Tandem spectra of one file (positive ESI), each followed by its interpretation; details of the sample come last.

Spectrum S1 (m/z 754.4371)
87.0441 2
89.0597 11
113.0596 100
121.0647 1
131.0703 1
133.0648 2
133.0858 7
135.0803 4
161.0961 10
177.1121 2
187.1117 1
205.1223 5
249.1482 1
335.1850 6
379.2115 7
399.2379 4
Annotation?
Likely formula C39H60O13 ([M+NH4]+, ion C39H64NO13+). Confidence 0.94. Retention time: 292 s.
Possible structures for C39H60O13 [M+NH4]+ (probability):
C=C(C)C(=O)OCCOCCOCCOc1ccc(C(C)(C)c2ccc(OCCOCCOCCOCCOCCOCCOCCO)cc2)cc1 (in silico) (17%)
not listed (83%)
Annotated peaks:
379.2115 C21H31O6+
335.1850 C19H27O5+
205.1223 C13H17O2+
161.0961 C11H13O+
133.0858 C6H13O3+
113.0596 C6H9O2+
89.0597 C4H9O2+

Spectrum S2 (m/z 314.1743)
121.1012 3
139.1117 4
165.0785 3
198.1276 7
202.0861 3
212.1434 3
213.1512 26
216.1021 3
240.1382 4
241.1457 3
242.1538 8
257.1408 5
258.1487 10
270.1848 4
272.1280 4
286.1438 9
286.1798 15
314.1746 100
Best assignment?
The ion is C19H24NO3+. Confidence 0.96. Retention time: 295 s.
Annotated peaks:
314.1746 C19H24NO3+ precursor
286.1798 C18H24NO2+ (CO lost)
286.1438 C17H20NO3+ (C2H4 lost)
272.1280 C16H18NO3+ (C3H6 lost)
270.1848 C18H24NO+ (CO2 lost)
258.1487 C16H20NO2+ (C3H4O lost)
257.1408 C16H19NO2+•
242.1538 C16H20NO+ (C3H4O2 lost)
241.1457 C16H19NO+•
240.1382 C16H18NO+ (C3H6O2 lost)
216.1021 C13H14NO2+ (C6H10O lost)
213.1512 C15H19N+•
212.1434 C15H18N+ (C4H6O3 lost)
202.0861 C12H12NO2+ (C7H12O lost)
198.1276 C14H16N+ (C5H8O3 lost)
165.0785 C9H11NO2+•
139.1117 C9H15O+ (C10H9NO2 lost)
121.1012 C9H13+ (C10H11NO3 lost)

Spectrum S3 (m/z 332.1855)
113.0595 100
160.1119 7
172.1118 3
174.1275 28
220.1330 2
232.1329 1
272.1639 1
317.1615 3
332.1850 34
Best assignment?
The ion is C19H26NO4+. Class: Piperidines. Confidence 0.98. Retention time: 298 s.
Annotated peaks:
332.1850 C19H26NO4+ precursor
174.1275 C12H16N+ (C7H10O4 lost)
160.1119 C11H14N+ (C8H12O4 lost)
113.0595 C6H9O2+

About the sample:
Organism: Homo sapiens
Acquired on: Q Exactive
Preparation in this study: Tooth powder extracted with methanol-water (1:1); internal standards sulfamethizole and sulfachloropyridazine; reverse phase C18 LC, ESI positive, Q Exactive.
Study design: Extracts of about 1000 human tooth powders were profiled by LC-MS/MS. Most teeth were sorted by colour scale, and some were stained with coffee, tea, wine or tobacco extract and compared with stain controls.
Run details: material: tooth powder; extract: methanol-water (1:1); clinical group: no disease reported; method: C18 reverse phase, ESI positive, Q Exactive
Dataset: phase2 1000 teeth
